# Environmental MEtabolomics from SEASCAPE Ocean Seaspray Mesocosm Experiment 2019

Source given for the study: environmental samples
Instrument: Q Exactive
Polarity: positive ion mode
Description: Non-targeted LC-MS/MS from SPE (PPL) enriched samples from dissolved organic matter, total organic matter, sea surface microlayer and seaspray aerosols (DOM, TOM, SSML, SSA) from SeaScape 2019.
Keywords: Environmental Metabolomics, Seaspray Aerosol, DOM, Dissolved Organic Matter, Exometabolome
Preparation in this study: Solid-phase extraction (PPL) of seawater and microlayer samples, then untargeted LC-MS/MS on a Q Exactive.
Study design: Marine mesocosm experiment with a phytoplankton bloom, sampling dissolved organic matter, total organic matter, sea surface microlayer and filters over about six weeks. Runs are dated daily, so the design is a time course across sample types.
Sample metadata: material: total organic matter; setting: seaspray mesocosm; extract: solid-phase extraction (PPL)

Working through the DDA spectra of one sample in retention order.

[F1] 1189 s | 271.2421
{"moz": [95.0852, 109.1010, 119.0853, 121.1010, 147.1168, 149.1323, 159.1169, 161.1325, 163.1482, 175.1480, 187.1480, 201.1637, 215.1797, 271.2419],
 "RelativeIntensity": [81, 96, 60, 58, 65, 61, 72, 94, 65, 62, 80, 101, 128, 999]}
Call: Composition C20H31+; not identified further.
Annotated peaks: m/z 95.0852 C7H11+ (C13H20 lost); m/z 109.1010 C8H13+ (C12H18 lost); m/z 119.0853 C9H11+ (C11H20 lost); m/z 121.1010 C9H13+ (C11H18 lost); m/z 147.1168 C11H15+ (C9H16 lost); m/z 149.1323 C11H17+ (C9H14 lost); m/z 159.1169 C12H15+ (C8H16 lost); m/z 161.1325 C12H17+ (C8H14 lost); m/z 163.1482 C12H19+ (C8H12 lost); m/z 175.1480 C13H19+ (C7H12 lost); m/z 187.1480 C14H19+ (C6H12 lost); m/z 201.1637 C15H21+ (C5H10 lost); m/z 215.1797 C16H23+ (C4H8 lost); m/z 271.2419 C20H31+ (precursor)

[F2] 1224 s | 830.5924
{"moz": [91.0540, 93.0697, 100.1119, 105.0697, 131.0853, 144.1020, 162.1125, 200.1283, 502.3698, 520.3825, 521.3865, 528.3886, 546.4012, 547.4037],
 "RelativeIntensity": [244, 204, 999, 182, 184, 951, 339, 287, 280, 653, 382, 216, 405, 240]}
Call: Lipid: DGTS 42:11 (C52H79NO7, [M+H]+).
Annotated peaks: m/z 91.0540 C7H7+; m/z 93.0697 C7H9+; m/z 100.1119 C6H14N+; m/z 105.0697 C8H9+; m/z 131.0853 C10H11+; m/z 144.1020 C7H14NO2+; m/z 162.1125 C7H16NO3+; m/z 200.1283 C10H18NO3+; m/z 521.3865 C34H51NO3+•; m/z 528.3886 C29H54NO7+; m/z 547.4037 C36H53NO3+•

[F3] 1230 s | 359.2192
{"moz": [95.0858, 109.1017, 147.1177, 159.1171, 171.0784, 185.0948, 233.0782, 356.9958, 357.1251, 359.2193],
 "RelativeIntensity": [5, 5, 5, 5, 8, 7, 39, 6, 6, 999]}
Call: Composition C20H32NaO4+; not identified further.
Annotated peaks: m/z 95.0858 C7H11+; m/z 109.1017 C8H13+; m/z 147.1177 C11H15+; m/z 159.1171 C12H15+; m/z 171.0784 C10H12NaO+ (C10H20O3 lost); m/z 233.0782 C11H14NaO4+ (C9H18 lost); m/z 359.2193 C20H32NaO4+ (precursor)

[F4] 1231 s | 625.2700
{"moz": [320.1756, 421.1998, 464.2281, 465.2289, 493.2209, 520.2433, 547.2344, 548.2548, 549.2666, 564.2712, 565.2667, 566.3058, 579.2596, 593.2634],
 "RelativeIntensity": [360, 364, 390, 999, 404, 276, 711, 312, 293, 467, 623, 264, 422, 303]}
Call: Unknown.

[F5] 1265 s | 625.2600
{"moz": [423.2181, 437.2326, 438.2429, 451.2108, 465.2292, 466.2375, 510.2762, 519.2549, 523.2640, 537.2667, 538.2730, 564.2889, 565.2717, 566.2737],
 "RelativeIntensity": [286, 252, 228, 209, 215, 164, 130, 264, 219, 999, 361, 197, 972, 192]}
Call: Not annotated.

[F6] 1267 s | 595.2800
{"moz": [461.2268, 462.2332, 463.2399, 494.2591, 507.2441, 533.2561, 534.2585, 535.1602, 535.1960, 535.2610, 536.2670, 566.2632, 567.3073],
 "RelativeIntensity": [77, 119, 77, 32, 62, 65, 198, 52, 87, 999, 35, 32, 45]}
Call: Unassigned.

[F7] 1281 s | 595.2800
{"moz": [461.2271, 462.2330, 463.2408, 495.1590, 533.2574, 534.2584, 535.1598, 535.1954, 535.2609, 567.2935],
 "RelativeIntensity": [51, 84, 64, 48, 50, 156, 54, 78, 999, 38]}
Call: Unknown.

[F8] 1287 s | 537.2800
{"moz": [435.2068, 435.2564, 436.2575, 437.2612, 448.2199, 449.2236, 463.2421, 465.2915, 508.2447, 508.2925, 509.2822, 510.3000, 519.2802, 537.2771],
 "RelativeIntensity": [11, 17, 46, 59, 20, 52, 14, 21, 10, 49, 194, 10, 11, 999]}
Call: Unassigned.

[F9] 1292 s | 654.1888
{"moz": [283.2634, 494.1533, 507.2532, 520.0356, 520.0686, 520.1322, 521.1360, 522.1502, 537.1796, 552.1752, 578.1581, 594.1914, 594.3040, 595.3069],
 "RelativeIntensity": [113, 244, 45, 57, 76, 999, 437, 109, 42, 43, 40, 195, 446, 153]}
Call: No confident match or formula.

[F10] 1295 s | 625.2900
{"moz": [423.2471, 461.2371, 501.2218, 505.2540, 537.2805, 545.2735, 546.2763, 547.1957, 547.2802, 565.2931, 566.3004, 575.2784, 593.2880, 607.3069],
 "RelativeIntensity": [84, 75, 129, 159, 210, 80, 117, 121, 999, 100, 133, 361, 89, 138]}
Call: No confident match or formula.

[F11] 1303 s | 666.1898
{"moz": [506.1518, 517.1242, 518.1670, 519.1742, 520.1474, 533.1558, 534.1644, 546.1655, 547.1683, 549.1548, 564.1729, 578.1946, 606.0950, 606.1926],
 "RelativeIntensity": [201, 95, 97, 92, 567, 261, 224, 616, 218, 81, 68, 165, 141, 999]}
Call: Not annotated.

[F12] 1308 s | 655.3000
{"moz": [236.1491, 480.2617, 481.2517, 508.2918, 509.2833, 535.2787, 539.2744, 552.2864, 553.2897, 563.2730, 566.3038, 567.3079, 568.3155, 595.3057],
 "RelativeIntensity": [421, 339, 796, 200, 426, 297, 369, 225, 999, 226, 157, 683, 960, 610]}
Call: No annotation.

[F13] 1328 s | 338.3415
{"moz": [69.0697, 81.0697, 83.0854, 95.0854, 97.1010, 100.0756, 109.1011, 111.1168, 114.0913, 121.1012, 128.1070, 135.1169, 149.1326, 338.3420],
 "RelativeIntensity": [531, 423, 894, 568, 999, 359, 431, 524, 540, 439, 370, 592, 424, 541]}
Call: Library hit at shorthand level: FA 22:1 amide | C22H43NO | [M+H]+. The chain is known only by its carbons and double bonds. Compound class: fatty acid amide.
Annotated peaks: m/z 69.0697 C5H9+; m/z 81.0697 C6H9+; m/z 83.0854 C6H11+; m/z 95.0854 C7H11+; m/z 97.1010 C7H13+; m/z 100.0756 C5H10NO+; m/z 109.1011 C8H13+; m/z 111.1168 C8H15+; m/z 114.0913 C6H12NO+; m/z 121.1012 C9H13+; m/z 128.1070 C7H14NO+; m/z 135.1169 C10H15+; m/z 149.1326 C11H17+ (C11H27NO lost); m/z 338.3420 C22H44NO+ (precursor)

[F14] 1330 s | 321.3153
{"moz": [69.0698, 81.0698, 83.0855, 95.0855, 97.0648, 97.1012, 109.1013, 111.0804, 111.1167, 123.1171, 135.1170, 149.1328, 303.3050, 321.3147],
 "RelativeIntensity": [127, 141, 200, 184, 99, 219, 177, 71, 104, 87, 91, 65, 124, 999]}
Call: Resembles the [M+H-H2O]+ spectrum of FA 18:1 (m/z 265.2526); the precursor differs by +C4H8. That gives C22H41O+. Suggests C4H8 more (longer chain). The link is tentative.
Annotated peaks: m/z 69.0698 C5H9+; m/z 81.0698 C6H9+; m/z 83.0855 C6H11+; m/z 95.0855 C7H11+; m/z 97.0648 C6H9O+; m/z 97.1012 C7H13+; m/z 109.1013 C8H13+; m/z 111.0804 C7H11O+; m/z 111.1167 C8H15+; m/z 123.1171 C9H15+ (C13H26O lost); m/z 135.1170 C10H15+ (C12H26O lost); m/z 149.1328 C11H17+ (C11H24O lost); m/z 303.3050 C22H39+ (H2O lost); m/z 321.3147 C22H41O+ (precursor)

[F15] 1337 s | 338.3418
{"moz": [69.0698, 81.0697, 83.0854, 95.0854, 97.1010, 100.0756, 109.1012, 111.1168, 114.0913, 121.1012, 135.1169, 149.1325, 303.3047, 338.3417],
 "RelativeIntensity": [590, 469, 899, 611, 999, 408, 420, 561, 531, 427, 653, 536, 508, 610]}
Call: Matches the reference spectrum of FA 22:1 amide: C22H43NO, ion [M+H]+. Double-bond position and branching are not determined. Belongs to fatty acid amide.
Annotated peaks: m/z 69.0698 C5H9+; m/z 81.0697 C6H9+; m/z 83.0854 C6H11+; m/z 95.0854 C7H11+; m/z 97.1010 C7H13+; m/z 100.0756 C5H10NO+; m/z 109.1012 C8H13+; m/z 111.1168 C8H15+; m/z 114.0913 C6H12NO+; m/z 121.1012 C9H13+; m/z 135.1169 C10H15+; m/z 149.1325 C11H17+ (C11H27NO lost); m/z 303.3047 C22H39+ (H2O + NH3 lost); m/z 338.3417 C22H44NO+ (precursor)

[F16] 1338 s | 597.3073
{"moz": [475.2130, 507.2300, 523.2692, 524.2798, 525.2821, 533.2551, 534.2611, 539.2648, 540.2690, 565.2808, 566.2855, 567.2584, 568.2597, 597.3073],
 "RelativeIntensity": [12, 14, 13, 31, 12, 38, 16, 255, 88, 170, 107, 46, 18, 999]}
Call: Unassigned.

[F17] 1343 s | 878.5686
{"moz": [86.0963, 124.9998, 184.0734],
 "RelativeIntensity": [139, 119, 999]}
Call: [M+H]+ of PC 44:12, C52H80NO8P (rule-based lipid annotation). Only the total of carbons and double bonds is known.
Annotated peaks: m/z 86.0963 C5H12N+; m/z 124.9998 C2H6O4P+; m/z 184.0734 C5H15NO4P+

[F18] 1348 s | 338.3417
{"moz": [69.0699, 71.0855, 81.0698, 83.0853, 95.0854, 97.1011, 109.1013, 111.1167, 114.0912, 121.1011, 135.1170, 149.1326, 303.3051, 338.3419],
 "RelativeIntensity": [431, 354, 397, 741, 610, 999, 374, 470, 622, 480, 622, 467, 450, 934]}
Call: C22H43NO, seen as [M+H]+: FA 22:1 amide. Belongs to fatty acid amide.
Annotated peaks: m/z 69.0699 C5H9+; m/z 71.0855 C5H11+; m/z 81.0698 C6H9+; m/z 83.0853 C6H11+; m/z 95.0854 C7H11+; m/z 97.1011 C7H13+; m/z 109.1013 C8H13+; m/z 111.1167 C8H15+; m/z 114.0912 C6H12NO+; m/z 121.1011 C9H13+; m/z 135.1170 C10H15+; m/z 149.1326 C11H17+ (C11H27NO lost); m/z 303.3051 C22H39+ (H2O + NH3 lost); m/z 338.3419 C22H44NO+ (precursor)

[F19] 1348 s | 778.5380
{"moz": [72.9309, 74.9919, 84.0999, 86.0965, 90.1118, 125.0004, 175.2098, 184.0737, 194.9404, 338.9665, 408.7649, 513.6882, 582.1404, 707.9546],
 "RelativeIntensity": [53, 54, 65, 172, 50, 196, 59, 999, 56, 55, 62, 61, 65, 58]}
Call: Lipid: PC 36:6 (C44H76NO8P, [M+H]+).
Annotated peaks: m/z 86.0965 C5H12N+; m/z 125.0004 C2H6O4P+; m/z 184.0737 C5H15NO4P+

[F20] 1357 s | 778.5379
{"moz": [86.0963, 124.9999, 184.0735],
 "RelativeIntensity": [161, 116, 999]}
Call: [M+H]+ of PC 36:6, C44H76NO8P (rule-based lipid annotation).
Annotated peaks: m/z 86.0963 C5H12N+; m/z 124.9999 C2H6O4P+; m/z 184.0735 C5H15NO4P+

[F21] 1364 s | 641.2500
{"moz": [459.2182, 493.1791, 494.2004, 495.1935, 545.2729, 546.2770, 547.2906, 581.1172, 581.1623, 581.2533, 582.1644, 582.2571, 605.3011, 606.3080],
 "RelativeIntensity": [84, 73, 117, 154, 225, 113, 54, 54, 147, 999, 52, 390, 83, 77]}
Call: Unassigned.

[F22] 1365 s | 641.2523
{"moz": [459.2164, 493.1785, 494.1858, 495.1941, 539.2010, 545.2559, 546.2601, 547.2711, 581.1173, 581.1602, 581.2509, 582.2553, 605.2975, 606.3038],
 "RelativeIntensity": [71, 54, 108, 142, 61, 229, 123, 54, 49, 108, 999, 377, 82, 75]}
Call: No confident match or formula.

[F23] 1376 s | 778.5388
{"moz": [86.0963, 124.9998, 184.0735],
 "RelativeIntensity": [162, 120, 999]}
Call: Lipid: PC 36:6 (C44H76NO8P, [M+H]+).
Annotated peaks: m/z 86.0963 C5H12N+; m/z 124.9998 C2H6O4P+; m/z 184.0735 C5H15NO4P+

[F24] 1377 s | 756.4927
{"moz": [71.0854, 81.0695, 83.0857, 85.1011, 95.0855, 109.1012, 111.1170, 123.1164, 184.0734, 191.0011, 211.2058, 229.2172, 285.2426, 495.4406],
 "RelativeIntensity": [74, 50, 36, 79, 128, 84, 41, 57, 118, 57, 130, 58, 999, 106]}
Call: Head-group and chain ions give sulfoquinovosyldiacylglycerol: SQDG 14:0_14:0, C37H70O12S, [M+NH4]+.
Annotated peaks: m/z 71.0854 C5H11+; m/z 81.0695 C6H9+; m/z 85.1011 C6H13+; m/z 95.0855 C7H11+; m/z 109.1012 C8H13+; m/z 111.1170 C8H15+; m/z 123.1164 C9H15+; m/z 191.0011 C6H7O5S+; m/z 211.2058 C14H27O+; m/z 285.2426 C17H33O3+; m/z 495.4406 C31H59O4+

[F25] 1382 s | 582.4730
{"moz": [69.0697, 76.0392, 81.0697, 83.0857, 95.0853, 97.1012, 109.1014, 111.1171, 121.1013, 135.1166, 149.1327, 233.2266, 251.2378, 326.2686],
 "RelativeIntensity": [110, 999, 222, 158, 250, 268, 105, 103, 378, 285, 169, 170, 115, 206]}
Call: Composition C34H64NO6+; not identified further. Likely class: Carboxylic acids and derivatives.
Annotated peaks: m/z 69.0697 C5H9+; m/z 76.0392 C2H6NO2+; m/z 81.0697 C6H9+; m/z 83.0857 C6H11+; m/z 95.0853 C7H11+; m/z 97.1012 C7H13+; m/z 109.1014 C8H13+; m/z 111.1171 C8H15+; m/z 121.1013 C9H13+; m/z 135.1166 C10H15+; m/z 149.1327 C11H17+; m/z 233.2266 C17H29+; m/z 251.2378 C17H31O+; m/z 326.2686 C19H36NO3+

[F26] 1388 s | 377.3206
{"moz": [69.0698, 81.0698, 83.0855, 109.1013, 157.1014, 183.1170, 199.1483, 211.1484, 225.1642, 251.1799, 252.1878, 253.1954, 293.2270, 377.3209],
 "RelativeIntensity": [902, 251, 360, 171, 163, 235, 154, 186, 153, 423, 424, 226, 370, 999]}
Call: Composition C28H41+; not identified further. Likely class: Steroids and steroid derivatives.
Annotated peaks: m/z 69.0698 C5H9+; m/z 81.0698 C6H9+; m/z 83.0855 C6H11+; m/z 109.1013 C8H13+; m/z 157.1014 C12H13+; m/z 183.1170 C14H15+ (C14H26 lost); m/z 199.1483 C15H19+ (C13H22 lost); m/z 211.1484 C16H19+ (C12H22 lost); m/z 225.1642 C17H21+ (C11H20 lost); m/z 251.1799 C19H23+ (C9H18 lost); m/z 252.1878 C19H24+•; m/z 253.1954 C19H25+ (C9H16 lost); m/z 293.2270 C22H29+ (C6H12 lost); m/z 377.3209 C28H41+ (precursor)

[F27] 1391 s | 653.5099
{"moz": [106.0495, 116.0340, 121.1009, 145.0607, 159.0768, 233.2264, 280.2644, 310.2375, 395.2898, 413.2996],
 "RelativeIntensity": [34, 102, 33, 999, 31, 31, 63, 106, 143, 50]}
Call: C37H69N2O7+; most likely C37H68N2O7 as [M+H]+. No structure assigned. Likely class: Carboxylic acids and derivatives.
Annotated peaks: m/z 116.0340 C4H6NO3+; m/z 145.0607 C5H9N2O3+; m/z 310.2375 C18H32NO3+; m/z 395.2898 C22H39N2O4+; m/z 413.2996 C22H41N2O5+
Structure candidates for C37H68N2O7 [M+H]+, most likely first: CC(C)CCCCCCCC=CCCC(=O)OC(CCCCCCCCCCCC(C)C)CC(=O)NCC(=O)NC(CO)C(=O)O (0.46); CCCCCC=CCCCCCCCC(=O)OC(CCCCCCCC)CCCCCCCC(=O)NCC(=O)NC(CO)C(=O)O (0.09); none of these (0.45)

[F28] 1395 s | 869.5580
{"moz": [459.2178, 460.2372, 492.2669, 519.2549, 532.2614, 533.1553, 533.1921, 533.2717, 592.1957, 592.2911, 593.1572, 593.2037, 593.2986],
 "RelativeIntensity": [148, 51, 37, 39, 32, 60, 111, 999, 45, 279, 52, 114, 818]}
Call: Unassigned.

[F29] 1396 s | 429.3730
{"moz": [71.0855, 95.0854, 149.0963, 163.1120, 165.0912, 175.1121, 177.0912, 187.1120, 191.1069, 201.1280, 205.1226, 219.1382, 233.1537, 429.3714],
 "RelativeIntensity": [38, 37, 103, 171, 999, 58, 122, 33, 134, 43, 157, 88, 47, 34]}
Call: Composition C29H49O2+; not identified further. Likely class: Prenol lipids.
Annotated peaks: m/z 149.0963 C10H13O+; m/z 163.1120 C11H15O+; m/z 165.0912 C10H13O2+; m/z 175.1121 C12H15O+; m/z 177.0912 C11H13O2+; m/z 191.1069 C12H15O2+; m/z 201.1280 C14H17O+; m/z 205.1226 C13H17O2+; m/z 219.1382 C14H19O2+; m/z 233.1537 C15H21O2+ (C14H28 lost); m/z 429.3714 C29H49O2+ (precursor)

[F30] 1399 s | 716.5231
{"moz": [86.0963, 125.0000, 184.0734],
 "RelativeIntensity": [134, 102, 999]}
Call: Composition C39H75NO8P+; not identified further. Likely class: Glycerophospholipids.
Annotated peaks: m/z 86.0963 C5H12N+; m/z 125.0000 C2H6O4P+; m/z 184.0734 C5H15NO4P+

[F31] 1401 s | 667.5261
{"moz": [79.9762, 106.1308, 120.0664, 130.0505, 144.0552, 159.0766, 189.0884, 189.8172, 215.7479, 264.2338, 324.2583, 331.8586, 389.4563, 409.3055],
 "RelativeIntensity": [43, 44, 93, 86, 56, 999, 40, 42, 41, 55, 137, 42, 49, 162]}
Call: C38H71N2O7+; most likely C38H70N2O7 as [M+H]+. No structure assigned. Another ion of the same compound would help confirm this.
Annotated peaks: m/z 120.0664 C4H10NO3+; m/z 130.0505 C5H8NO3+; m/z 159.0766 C6H11N2O3+; m/z 409.3055 C23H41N2O4+

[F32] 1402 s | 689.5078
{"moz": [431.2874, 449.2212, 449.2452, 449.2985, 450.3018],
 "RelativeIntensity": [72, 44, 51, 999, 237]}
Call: C38H70N2NaO7+; most likely C38H70N2O7 as [M+Na]+. No structure assigned. Likely class: Carboxylic acids and derivatives.
Annotated peaks: m/z 431.2874 C23H40N2NaO4+; m/z 449.2985 C23H42N2NaO5+
Structure candidates for C38H70N2O7 [M+Na]+, most likely first: COC(=O)C(CO)NC(=O)CNC(=O)CC(CCCCCCCCCCCC(C)C)OC(=O)CCC=CCCCCCCCC(C)C (0.30); CCCCCC=CCCCCCCCC(=O)OC(CCCCCCCCC)CCCCCCCC(=O)NCC(=O)NC(CO)C(=O)O (0.12); CC(C)CCCCCCCC=CCCC(=O)OC(CCCCCCCCCCCC(C)C)CC(=O)NCCC(=O)NC(CO)C(=O)O (in silico) (0.04); none of these (0.54)

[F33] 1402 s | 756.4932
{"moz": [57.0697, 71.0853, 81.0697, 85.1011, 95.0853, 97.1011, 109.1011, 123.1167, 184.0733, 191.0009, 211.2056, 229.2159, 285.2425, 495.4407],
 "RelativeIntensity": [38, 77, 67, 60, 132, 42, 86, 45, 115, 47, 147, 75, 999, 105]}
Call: sulfoquinovosyldiacylglycerol; SQDG 14:0_14:0; C37H70O12S; [M+NH4]+. Branching and the place of the chain on the backbone are not determined.
Annotated peaks: m/z 71.0853 C5H11+; m/z 81.0697 C6H9+; m/z 85.1011 C6H13+; m/z 95.0853 C7H11+; m/z 97.1011 C7H13+; m/z 109.1011 C8H13+; m/z 123.1167 C9H15+; m/z 191.0009 C6H7O5S+; m/z 211.2056 C14H27O+; m/z 229.2159 C14H29O2+; m/z 285.2425 C17H33O3+; m/z 495.4407 C31H59O4+
